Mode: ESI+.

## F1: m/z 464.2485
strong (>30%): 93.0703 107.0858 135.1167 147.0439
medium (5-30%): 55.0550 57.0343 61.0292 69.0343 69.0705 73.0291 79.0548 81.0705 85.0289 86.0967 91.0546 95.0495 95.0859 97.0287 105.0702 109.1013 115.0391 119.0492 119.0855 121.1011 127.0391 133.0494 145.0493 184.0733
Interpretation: The ion is C21H38NO10+. (p = 1.00). CE 27.5.
Annotated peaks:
55.0550 C4H7+
57.0343 C3H5O+
61.0292 C2H5O2+
69.0343 C4H5O+
69.0705 C5H9+
73.0291 C3H5O2+
79.0548 C6H7+
81.0705 C6H9+
85.0289 C4H5O2+
91.0546 C7H7+
93.0703 C7H9+
95.0495 C6H7O+
95.0859 C7H11+
97.0287 C5H5O2+
105.0702 C8H9+
107.0858 C8H11+
109.1013 C8H13+
115.0391 C5H7O3+
119.0492 C8H7O+
119.0855 C9H11+
121.1011 C9H13+
127.0391 C6H7O3+
133.0494 C5H9O4+
135.1167 C10H15+
145.0493 C6H9O4+
147.0439 C9H7O2+
184.0733 C9H12O4+•

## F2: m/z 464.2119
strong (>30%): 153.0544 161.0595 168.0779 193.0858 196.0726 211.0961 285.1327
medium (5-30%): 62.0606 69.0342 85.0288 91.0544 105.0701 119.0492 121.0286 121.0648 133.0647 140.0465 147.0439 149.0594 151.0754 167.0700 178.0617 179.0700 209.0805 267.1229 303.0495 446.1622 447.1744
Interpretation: The ion is C20H34NO11+. (p = 0.98). CE 27.5.
Annotated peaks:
69.0342 C4H5O+
85.0288 C4H5O2+
91.0544 C7H7+
105.0701 C8H9+
119.0492 C8H7O+
121.0286 C7H5O2+
121.0648 C8H9O+
133.0647 C9H9O+
147.0439 C9H7O2+
149.0594 C9H9O2+
151.0754 C9H11O2+
153.0544 C8H9O3+
161.0595 C10H9O2+
167.0700 C9H11O3+
168.0779 C9H12O3+•
178.0617 C10H10O3+•
179.0700 C10H11O3+
193.0858 C11H13O3+
196.0726 C10H12O4+•
209.0805 C11H13O4+
211.0961 C11H15O4+
267.1229 C14H19O5+
285.1327 C14H21O6+

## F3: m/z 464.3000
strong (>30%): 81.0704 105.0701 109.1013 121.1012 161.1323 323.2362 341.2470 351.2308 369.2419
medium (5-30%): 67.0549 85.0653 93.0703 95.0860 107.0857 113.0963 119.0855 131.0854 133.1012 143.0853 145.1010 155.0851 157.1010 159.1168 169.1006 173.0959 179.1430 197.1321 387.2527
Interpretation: Likely formula C26H38O6 ([M+NH4]+, ion C26H42NO6+). (p = 0.91). CE 27.5.
Annotated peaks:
67.0549 C5H7+
81.0704 C6H9+
85.0653 C5H9O+
93.0703 C7H9+
95.0860 C7H11+
105.0701 C8H9+
107.0857 C8H11+
109.1013 C8H13+
113.0963 C7H13O+
119.0855 C9H11+
121.1012 C9H13+
131.0854 C10H11+
133.1012 C10H13+
143.0853 C11H11+
145.1010 C11H13+
155.0851 C12H11+
157.1010 C12H13+
159.1168 C12H15+
161.1323 C12H17+
169.1006 C13H13+
173.0959 C12H13O+
179.1430 C12H19O+
197.1321 C15H17+
323.2362 C23H31O+
341.2470 C23H33O2+
351.2308 C24H31O2+
369.2419 C24H33O3+ (loss of C2H9NO3)
387.2527 C24H35O4+ (loss of C2H7NO2)

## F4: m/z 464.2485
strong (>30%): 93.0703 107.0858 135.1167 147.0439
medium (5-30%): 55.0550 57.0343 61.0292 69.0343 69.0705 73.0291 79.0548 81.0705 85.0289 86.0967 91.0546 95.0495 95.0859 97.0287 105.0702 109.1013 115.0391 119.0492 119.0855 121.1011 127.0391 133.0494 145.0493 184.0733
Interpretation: The ion is C21H38NO10+. (p = 1.00). CE 27.5.
Annotated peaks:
55.0550 C4H7+
57.0343 C3H5O+
61.0292 C2H5O2+
69.0343 C4H5O+
69.0705 C5H9+
73.0291 C3H5O2+
79.0548 C6H7+
81.0705 C6H9+
85.0289 C4H5O2+
91.0546 C7H7+
93.0703 C7H9+
95.0495 C6H7O+
95.0859 C7H11+
97.0287 C5H5O2+
105.0702 C8H9+
107.0858 C8H11+
109.1013 C8H13+
115.0391 C5H7O3+
119.0492 C8H7O+
119.0855 C9H11+
121.1011 C9H13+
127.0391 C6H7O3+
133.0494 C5H9O4+
135.1167 C10H15+
145.0493 C6H9O4+
147.0439 C9H7O2+
184.0733 C9H12O4+•

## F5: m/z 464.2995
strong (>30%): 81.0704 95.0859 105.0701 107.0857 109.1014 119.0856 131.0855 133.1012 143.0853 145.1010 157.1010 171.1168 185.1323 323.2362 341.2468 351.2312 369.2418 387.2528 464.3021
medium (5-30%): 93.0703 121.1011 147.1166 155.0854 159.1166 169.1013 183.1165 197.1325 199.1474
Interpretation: Likely formula C26H38O6 ([M+NH4]+, ion C26H42NO6+). (p = 0.91). CE 27.5.
Annotated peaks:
81.0704 C6H9+
93.0703 C7H9+
95.0859 C7H11+
105.0701 C8H9+
107.0857 C8H11+
109.1014 C8H13+
119.0856 C9H11+
121.1011 C9H13+
131.0855 C10H11+
133.1012 C10H13+
143.0853 C11H11+
145.1010 C11H13+
147.1166 C11H15+
155.0854 C12H11+
157.1010 C12H13+
159.1166 C12H15+
169.1013 C13H13+
171.1168 C13H15+
183.1165 C14H15+
185.1323 C14H17+
197.1325 C15H17+
199.1474 C15H19+
323.2362 C23H31O+
341.2468 C23H33O2+
351.2312 C24H31O2+
369.2418 C24H33O3+ (loss of C2H9NO3)
387.2528 C24H35O4+ (loss of C2H7NO2)
464.3021 C26H42NO6+ precursor
